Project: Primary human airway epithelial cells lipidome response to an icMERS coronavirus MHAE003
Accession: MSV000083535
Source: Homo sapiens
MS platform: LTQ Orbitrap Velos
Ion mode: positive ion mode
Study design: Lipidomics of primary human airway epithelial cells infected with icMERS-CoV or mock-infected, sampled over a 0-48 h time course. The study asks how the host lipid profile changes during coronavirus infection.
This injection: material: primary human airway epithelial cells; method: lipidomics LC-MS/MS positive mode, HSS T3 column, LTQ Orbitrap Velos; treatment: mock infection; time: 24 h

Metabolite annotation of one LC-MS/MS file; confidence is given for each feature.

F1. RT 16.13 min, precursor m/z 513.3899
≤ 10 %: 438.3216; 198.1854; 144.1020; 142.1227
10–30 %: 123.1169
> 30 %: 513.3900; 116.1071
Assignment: Ion C28H53N2O6+, likely [M+H]+ of C28H52N2O6; structure open. (p = 0.97).
Peaks:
- 513.3900 C28H53N2O6+ precursor
- 438.3216 C25H44NO5+ (C3H9NO lost)
- 198.1854 C12H24NO+
- 144.1020 C7H14NO2+
- 142.1227 C8H16NO+
- 123.1169 C9H15+
- 116.1071 C6H14NO+
Candidates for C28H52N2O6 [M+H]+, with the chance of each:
- CCCON1C(C)(C)CC(OC(=O)CCC(=O)OC2CC(C)(C)N(OCCC)C(C)(C)C2)CC1(C)C (0.12)
- CC(C)ON1C(C)(C)CC(OC(=O)CCC(=O)OC2CC(C)(C)N(OC(C)C)C(C)(C)C2)CC1(C)C (0.11)
- COCCN1C(C)(C)CC(OC(=O)CCC(=O)OC2CC(C)(C)N(CCOC)C(C)(C)C2)CC1(C)C (in silico) (0.07)
- other (0.70)

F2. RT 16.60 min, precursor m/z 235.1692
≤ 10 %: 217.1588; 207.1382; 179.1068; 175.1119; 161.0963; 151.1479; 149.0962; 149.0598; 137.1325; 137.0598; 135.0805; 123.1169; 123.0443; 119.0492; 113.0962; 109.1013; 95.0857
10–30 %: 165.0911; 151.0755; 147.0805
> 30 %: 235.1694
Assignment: Ion C15H23O2+, likely [M+H]+ of C15H22O2; structure open. Likely class: Organooxygen compounds. (p = 0.96).
Peaks:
- 235.1694 C15H23O2+ precursor
- 217.1588 C15H21O+ (H2O lost)
- 207.1382 C13H19O2+ (C2H4 lost)
- 179.1068 C11H15O2+ (C4H8 lost)
- 175.1119 C12H15O+ (C3H8O lost)
- 165.0911 C10H13O2+ (C5H10 lost)
- 161.0963 C11H13O+ (C4H10O lost)
- 151.1479 C11H19+ (C4H4O2 lost)
- 151.0755 C9H11O2+ (C6H12 lost)
- 149.0962 C10H13O+ (C5H10O lost)
- 149.0598 C9H9O2+ (C6H14 lost)
- 147.0805 C10H11O+ (C5H12O lost)
- 137.1325 C10H17+ (C5H6O2 lost)
- 137.0598 C8H9O2+ (C7H14 lost)
- 135.0805 C9H11O+
- 123.1169 C9H15+
- 123.0443 C7H7O2+
- 119.0492 C8H7O+
- 113.0962 C7H13O+
- 109.1013 C8H13+
- 95.0857 C7H11+

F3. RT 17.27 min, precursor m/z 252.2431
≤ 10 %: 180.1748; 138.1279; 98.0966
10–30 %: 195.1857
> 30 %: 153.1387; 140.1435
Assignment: Ion C15H30N3+, likely [M+H]+ of C15H29N3; structure open. (p = 0.98).
Peaks:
- 195.1857 C12H23N2+ (C3H7N lost)
- 180.1748 C12H22N+ (C3H8N2 lost)
- 153.1387 C9H17N2+ (C6H13N lost)
- 140.1435 C9H18N+
- 138.1279 C9H16N+
- 98.0966 C6H12N+

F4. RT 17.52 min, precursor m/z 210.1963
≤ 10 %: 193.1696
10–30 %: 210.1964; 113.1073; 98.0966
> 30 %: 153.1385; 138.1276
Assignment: Ion C12H24N3+, likely [M+H]+ of C12H23N3; structure open. (p = 0.85).
Peaks:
- 210.1964 C12H24N3+ precursor
- 193.1696 C12H21N2+ (NH3 lost)
- 153.1385 C9H17N2+ (C3H7N lost)
- 138.1276 C9H16N+ (C3H8N2 lost)
- 113.1073 C6H13N2+ (C6H11N lost)
- 98.0966 C6H12N+

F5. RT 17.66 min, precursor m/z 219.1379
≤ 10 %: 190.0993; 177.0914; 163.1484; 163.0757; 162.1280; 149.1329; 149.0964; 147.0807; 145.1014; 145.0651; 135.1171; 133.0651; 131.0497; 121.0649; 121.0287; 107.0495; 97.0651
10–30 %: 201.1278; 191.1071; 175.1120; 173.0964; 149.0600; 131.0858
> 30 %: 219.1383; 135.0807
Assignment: Composition C14H19O2+; not identified further. (p = 0.99).
Peaks:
- 219.1383 C14H19O2+ precursor
- 201.1278 C14H17O+ (H2O lost)
- 191.1071 C12H15O2+ (C2H4 lost)
- 177.0914 C11H13O2+ (C3H6 lost)
- 175.1120 C12H15O+ (C2H4O lost)
- 173.0964 C12H13O+ (C2H6O lost)
- 163.1484 C12H19+ (C2O2 lost)
- 163.0757 C10H11O2+ (C4H8 lost)
- 149.1329 C11H17+ (C3H2O2 lost)
- 149.0964 C10H13O+ (C4H6O lost)
- 149.0600 C9H9O2+ (C5H10 lost)
- 147.0807 C10H11O+ (C4H8O lost)
- 145.1014 C11H13+ (C3H6O2 lost)
- 145.0651 C10H9O+ (C4H10O lost)
- 135.1171 C10H15+ (C4H4O2 lost)
- 135.0807 C9H11O+ (C5H8O lost)
- 133.0651 C9H9O+ (C5H10O lost)
- 131.0858 C10H11+ (C4H8O2 lost)
- 131.0497 C9H7O+ (C5H12O lost)
- 121.0649 C8H9O+ (C6H10O lost)
- 121.0287 C7H5O2+ (C7H14 lost)
- 107.0495 C7H7O+
- 97.0651 C6H9O+

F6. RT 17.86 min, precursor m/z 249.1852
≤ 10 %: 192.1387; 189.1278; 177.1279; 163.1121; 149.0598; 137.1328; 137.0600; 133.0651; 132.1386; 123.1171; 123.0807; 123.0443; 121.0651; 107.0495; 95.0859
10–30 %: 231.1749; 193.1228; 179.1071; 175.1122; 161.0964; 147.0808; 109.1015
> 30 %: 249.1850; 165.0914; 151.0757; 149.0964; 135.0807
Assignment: Ion C16H25O2+, likely [M+H]+ of C16H24O2; structure open. (p = 0.96).
Peaks:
- 249.1850 C16H25O2+ precursor
- 231.1749 C16H23O+ (H2O lost)
- 193.1228 C12H17O2+ (C4H8 lost)
- 189.1278 C13H17O+ (C3H8O lost)
- 179.1071 C11H15O2+ (C5H10 lost)
- 177.1279 C12H17O+ (C4H8O lost)
- 175.1122 C12H15O+ (C4H10O lost)
- 165.0914 C10H13O2+ (C6H12 lost)
- 163.1121 C11H15O+ (C5H10O lost)
- 161.0964 C11H13O+ (C5H12O lost)
- 151.0757 C9H11O2+ (C7H14 lost)
- 149.0964 C10H13O+
- 149.0598 C9H9O2+
- 147.0808 C10H11O+
- 137.1328 C10H17+
- 137.0600 C8H9O2+
- 135.0807 C9H11O+
- 133.0651 C9H9O+
- 123.1171 C9H15+
- 123.0807 C8H11O+
- 123.0443 C7H7O2+
- 121.0651 C8H9O+
- 109.1015 C8H13+
- 107.0495 C7H7O+
- 95.0859 C7H11+

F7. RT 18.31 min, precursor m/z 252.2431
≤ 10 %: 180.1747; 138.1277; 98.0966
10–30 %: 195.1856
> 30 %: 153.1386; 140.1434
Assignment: Ion C15H30N3+, likely [M+H]+ of C15H29N3; structure open. (p = 0.98).
Peaks:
- 195.1856 C12H23N2+ (C3H7N lost)
- 180.1747 C12H22N+ (C3H8N2 lost)
- 153.1386 C9H17N2+ (C6H13N lost)
- 140.1434 C9H18N+
- 138.1277 C9H16N+
- 98.0966 C6H12N+

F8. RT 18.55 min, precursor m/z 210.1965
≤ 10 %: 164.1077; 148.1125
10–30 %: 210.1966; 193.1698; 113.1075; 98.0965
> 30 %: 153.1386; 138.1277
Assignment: Ion C12H24N3+, likely [M+H]+ of C12H23N3; structure open. (p = 0.85).
Peaks:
- 210.1966 C12H24N3+ precursor
- 193.1698 C12H21N2+ (NH3 lost)
- 153.1386 C9H17N2+ (C3H7N lost)
- 138.1277 C9H16N+ (C3H8N2 lost)
- 113.1075 C6H13N2+ (C6H11N lost)
- 98.0965 C6H12N+

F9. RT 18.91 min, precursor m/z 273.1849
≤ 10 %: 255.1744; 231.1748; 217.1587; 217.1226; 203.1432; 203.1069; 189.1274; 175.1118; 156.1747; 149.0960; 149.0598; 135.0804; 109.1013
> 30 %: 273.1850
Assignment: Composition C18H25O2+; not identified further. (p = 0.99).
Peaks:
- 273.1850 C18H25O2+ precursor
- 255.1744 C18H23O+ (H2O lost)
- 231.1748 C16H23O+ (C2H2O lost)
- 217.1587 C15H21O+ (C3H4O lost)
- 217.1226 C14H17O2+ (C4H8 lost)
- 203.1432 C14H19O+ (C4H6O lost)
- 203.1069 C13H15O2+ (C5H10 lost)
- 189.1274 C13H17O+ (C5H8O lost)
- 175.1118 C12H15O+ (C6H10O lost)
- 149.0960 C10H13O+
- 149.0598 C9H9O2+
- 135.0804 C9H11O+
- 109.1013 C8H13+

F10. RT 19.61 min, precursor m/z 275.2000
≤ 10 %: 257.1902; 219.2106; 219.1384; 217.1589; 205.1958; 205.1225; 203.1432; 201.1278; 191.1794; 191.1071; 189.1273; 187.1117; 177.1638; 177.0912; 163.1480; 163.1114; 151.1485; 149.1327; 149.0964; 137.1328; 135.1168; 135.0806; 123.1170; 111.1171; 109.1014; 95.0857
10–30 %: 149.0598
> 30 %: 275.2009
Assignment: Composition C18H27O2+; not identified further. (p = 1.00).
Peaks:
- 275.2009 C18H27O2+ precursor
- 257.1902 C18H25O+ (H2O lost)
- 219.2106 C16H27+ (C2O2 lost)
- 219.1384 C14H19O2+ (C4H8 lost)
- 217.1589 C15H21O+ (C3H6O lost)
- 205.1958 C15H25+ (C3H2O2 lost)
- 205.1225 C13H17O2+ (C5H10 lost)
- 203.1432 C14H19O+ (C4H8O lost)
- 201.1278 C14H17O+ (C4H10O lost)
- 191.1794 C14H23+ (C4H4O2 lost)
- 191.1071 C12H15O2+ (C6H12 lost)
- 189.1273 C13H17O+ (C5H10O lost)
- 187.1117 C13H15O+ (C5H12O lost)
- 177.1638 C13H21+ (C5H6O2 lost)
- 177.0912 C11H13O2+ (C7H14 lost)
- 163.1480 C12H19+
- 163.1114 C11H15O+
- 151.1485 C11H19+
- 149.1327 C11H17+
- 149.0964 C10H13O+
- 149.0598 C9H9O2+
- 137.1328 C10H17+
- 135.1168 C10H15+
- 135.0806 C9H11O+
- 123.1170 C9H15+
- 111.1171 C8H15+
- 109.1014 C8H13+
- 95.0857 C7H11+

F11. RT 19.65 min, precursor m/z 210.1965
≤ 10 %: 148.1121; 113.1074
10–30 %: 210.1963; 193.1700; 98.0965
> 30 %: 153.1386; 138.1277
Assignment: Ion C12H24N3+, likely [M+H]+ of C12H23N3; structure open. (p = 0.85).
Peaks:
- 210.1963 C12H24N3+ precursor
- 193.1700 C12H21N2+ (NH3 lost)
- 153.1386 C9H17N2+ (C3H7N lost)
- 138.1277 C9H16N+ (C3H8N2 lost)
- 113.1074 C6H13N2+ (C6H11N lost)
- 98.0965 C6H12N+

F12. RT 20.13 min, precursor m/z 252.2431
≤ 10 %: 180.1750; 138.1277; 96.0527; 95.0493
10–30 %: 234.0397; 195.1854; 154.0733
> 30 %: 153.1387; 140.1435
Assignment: Ion C15H30N3+, likely [M+H]+ of C15H29N3; structure open. (p = 0.94).
Peaks:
- 195.1854 C12H23N2+ (C3H7N lost)
- 180.1750 C12H22N+ (C3H8N2 lost)
- 153.1387 C9H17N2+ (C6H13N lost)
- 140.1435 C9H18N+
- 138.1277 C9H16N+

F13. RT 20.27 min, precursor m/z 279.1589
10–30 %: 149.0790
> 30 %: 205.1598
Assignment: Composition C16H23O4+; not identified further. (p = 0.94).
Peaks:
- 205.1598 C14H21O+ (C2H2O3 lost)

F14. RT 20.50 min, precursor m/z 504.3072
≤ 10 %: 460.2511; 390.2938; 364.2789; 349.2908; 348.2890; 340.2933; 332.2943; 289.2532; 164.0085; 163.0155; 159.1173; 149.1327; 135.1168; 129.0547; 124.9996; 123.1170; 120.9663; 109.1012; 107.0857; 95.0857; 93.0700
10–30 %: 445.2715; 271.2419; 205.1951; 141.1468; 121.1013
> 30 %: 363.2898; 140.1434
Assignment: Level 3: LPE 20:3 | C25H46NO7P | [M+H]+.
Peaks:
- 445.2715 C23H42O6P+ (C2H5NO lost)
- 363.2898 C23H39O3+
- 348.2890 C22H38NO2+
- 332.2943 C22H38NO+
- 289.2532 C20H33O+
- 271.2419 C20H31+
- 205.1951 C15H25+
- 163.0155 C5H8O4P+
- 159.1173 C12H15+
- 149.1327 C11H17+
- 140.1434 C9H18N+
- 135.1168 C10H15+
- 129.0547 C6H9O3+
- 123.1170 C9H15+
- 121.1013 C9H13+
- 109.1012 C8H13+
- 107.0857 C8H11+
- 95.0857 C7H11+
- 93.0700 C7H9+

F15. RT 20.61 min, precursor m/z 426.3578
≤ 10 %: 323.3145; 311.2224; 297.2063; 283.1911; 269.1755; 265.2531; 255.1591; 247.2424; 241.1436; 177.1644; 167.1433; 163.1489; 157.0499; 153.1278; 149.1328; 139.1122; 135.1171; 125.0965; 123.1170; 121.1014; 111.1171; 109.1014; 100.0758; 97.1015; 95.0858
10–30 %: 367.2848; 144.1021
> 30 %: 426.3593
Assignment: Composition C25H48NO4+; not identified further. Likely class: Fatty Acyls. (p = 1.00).
Peaks:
- 426.3593 C25H48NO4+ precursor
- 367.2848 C22H39O4+ (C3H9N lost)
- 311.2224 C18H31O4+
- 297.2063 C17H29O4+
- 283.1911 C16H27O4+
- 269.1755 C15H25O4+
- 265.2531 C18H33O+
- 255.1591 C14H23O4+
- 247.2424 C18H31+
- 241.1436 C13H21O4+
- 177.1644 C13H21+
- 167.1433 C11H19O+
- 163.1489 C12H19+
- 157.0499 C7H9O4+
- 153.1278 C10H17O+
- 149.1328 C11H17+
- 144.1021 C7H14NO2+
- 139.1122 C9H15O+
- 135.1171 C10H15+
- 125.0965 C8H13O+
- 123.1170 C9H15+
- 121.1014 C9H13+
- 111.1171 C8H15+
- 109.1014 C8H13+
- 100.0758 C5H10NO+
- 97.1015 C7H13+
- 95.0858 C7H11+

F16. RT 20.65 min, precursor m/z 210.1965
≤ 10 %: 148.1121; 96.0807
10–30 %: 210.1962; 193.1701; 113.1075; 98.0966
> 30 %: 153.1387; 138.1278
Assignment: Ion C12H24N3+, likely [M+H]+ of C12H23N3; structure open. (p = 0.85).
Peaks:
- 210.1962 C12H24N3+ precursor
- 193.1701 C12H21N2+ (NH3 lost)
- 153.1387 C9H17N2+ (C3H7N lost)
- 138.1278 C9H16N+ (C3H8N2 lost)
- 113.1075 C6H13N2+ (C6H11N lost)
- 98.0966 C6H12N+
- 96.0807 C6H10N+

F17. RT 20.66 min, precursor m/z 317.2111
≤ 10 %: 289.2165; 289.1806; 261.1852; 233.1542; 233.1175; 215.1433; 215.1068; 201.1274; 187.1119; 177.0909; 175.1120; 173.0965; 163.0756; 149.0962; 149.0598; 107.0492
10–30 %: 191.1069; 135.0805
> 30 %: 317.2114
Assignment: Composition C20H29O3+; not identified further. (p = 0.99).
Peaks:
- 317.2114 C20H29O3+ precursor
- 289.2165 C19H29O2+ (CO lost)
- 289.1806 C18H25O3+ (C2H4 lost)
- 261.1852 C17H25O2+ (C3H4O lost)
- 233.1542 C15H21O2+ (C5H8O lost)
- 233.1175 C14H17O3+ (C6H12 lost)
- 215.1433 C15H19O+
- 215.1068 C14H15O2+
- 201.1274 C14H17O+
- 191.1069 C12H15O2+
- 187.1119 C13H15O+
- 177.0909 C11H13O2+
- 175.1120 C12H15O+
- 173.0965 C12H13O+
- 163.0756 C10H11O2+
- 149.0962 C10H13O+
- 149.0598 C9H9O2+
- 135.0805 C9H11O+
- 107.0492 C7H7O+

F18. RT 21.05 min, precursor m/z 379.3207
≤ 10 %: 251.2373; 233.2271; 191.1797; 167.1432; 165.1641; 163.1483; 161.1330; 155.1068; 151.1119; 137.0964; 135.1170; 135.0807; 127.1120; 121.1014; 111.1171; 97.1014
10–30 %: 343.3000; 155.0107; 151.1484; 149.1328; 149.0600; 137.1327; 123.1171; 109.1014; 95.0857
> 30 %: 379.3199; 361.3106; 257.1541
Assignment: Composition C24H43O3+; not identified further. (p = 0.99).
Peaks:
- 379.3199 C24H43O3+ precursor
- 361.3106 C24H41O2+ (H2O lost)
- 343.3000 C24H39O+ (2 H2O lost)
- 251.2373 C17H31O+
- 233.2271 C17H29+
- 191.1797 C14H23+
- 167.1432 C11H19O+
- 165.1641 C12H21+
- 163.1483 C12H19+
- 161.1330 C12H17+
- 155.1068 C9H15O2+
- 151.1484 C11H19+
- 151.1119 C10H15O+
- 149.1328 C11H17+
- 149.0600 C9H9O2+
- 137.1327 C10H17+
- 137.0964 C9H13O+
- 135.1170 C10H15+
- 135.0807 C9H11O+
- 127.1120 C8H15O+
- 123.1171 C9H15+
- 121.1014 C9H13+
- 111.1171 C8H15+
- 109.1014 C8H13+
- 97.1014 C7H13+
- 95.0857 C7H11+

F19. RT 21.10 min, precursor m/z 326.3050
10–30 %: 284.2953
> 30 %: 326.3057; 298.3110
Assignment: Composition C20H40NO2+; not identified further. (p = 1.00).
Peaks:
- 326.3057 C20H40NO2+ precursor
- 298.3110 C19H40NO+ (CO lost)
- 284.2953 C18H38NO+ (C2H2O lost)

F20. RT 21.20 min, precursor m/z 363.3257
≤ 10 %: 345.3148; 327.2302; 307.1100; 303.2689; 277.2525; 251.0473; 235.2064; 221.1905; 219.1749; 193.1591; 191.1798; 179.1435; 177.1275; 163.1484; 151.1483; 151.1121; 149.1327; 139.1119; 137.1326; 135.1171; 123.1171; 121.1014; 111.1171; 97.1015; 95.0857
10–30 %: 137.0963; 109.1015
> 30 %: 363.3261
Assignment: Tentative composition C24H43O2+. (p = 0.81).
Peaks:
- 363.3261 C24H43O2+ precursor
- 345.3148 C24H41O+ (H2O lost)
- 303.2689 C21H35O+ (C3H8O lost)
- 277.2525 C19H33O+ (C5H10O lost)
- 235.2064 C16H27O+
- 221.1905 C15H25O+
- 219.1749 C15H23O+
- 193.1591 C13H21O+
- 191.1798 C14H23+
- 179.1435 C12H19O+
- 177.1275 C12H17O+
- 163.1484 C12H19+
- 151.1483 C11H19+
- 151.1121 C10H15O+
- 149.1327 C11H17+
- 139.1119 C9H15O+
- 137.1326 C10H17+
- 137.0963 C9H13O+
- 135.1171 C10H15+
- 123.1171 C9H15+
- 121.1014 C9H13+
- 111.1171 C8H15+
- 109.1015 C8H13+
- 97.1015 C7H13+
- 95.0857 C7H11+

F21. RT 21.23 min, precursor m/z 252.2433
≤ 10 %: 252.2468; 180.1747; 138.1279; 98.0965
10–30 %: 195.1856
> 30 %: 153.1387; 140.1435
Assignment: Ion C15H30N3+, likely [M+H]+ of C15H29N3; structure open. (p = 0.98).
Peaks:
- 195.1856 C12H23N2+ (C3H7N lost)
- 180.1747 C12H22N+ (C3H8N2 lost)
- 153.1387 C9H17N2+ (C6H13N lost)
- 140.1435 C9H18N+
- 138.1279 C9H16N+
- 98.0965 C6H12N+

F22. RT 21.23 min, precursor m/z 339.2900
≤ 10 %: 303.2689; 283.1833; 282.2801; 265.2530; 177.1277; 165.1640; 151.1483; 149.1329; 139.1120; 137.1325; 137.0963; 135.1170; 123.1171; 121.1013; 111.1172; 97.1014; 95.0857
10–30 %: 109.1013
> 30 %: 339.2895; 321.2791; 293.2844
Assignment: Composition C21H39O3+; not identified further. (p = 1.00).
Peaks:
- 339.2895 C21H39O3+ precursor
- 321.2791 C21H37O2+ (H2O lost)
- 303.2689 C21H35O+ (2 H2O lost)
- 293.2844 C20H37O+ (CH2O2 lost)
- 265.2530 C18H33O+ (C3H6O2 lost)
- 177.1277 C12H17O+
- 165.1640 C12H21+
- 151.1483 C11H19+
- 149.1329 C11H17+
- 139.1120 C9H15O+
- 137.1325 C10H17+
- 137.0963 C9H13O+
- 135.1170 C10H15+
- 123.1171 C9H15+
- 121.1013 C9H13+
- 111.1172 C8H15+
- 109.1013 C8H13+
- 97.1014 C7H13+
- 95.0857 C7H11+
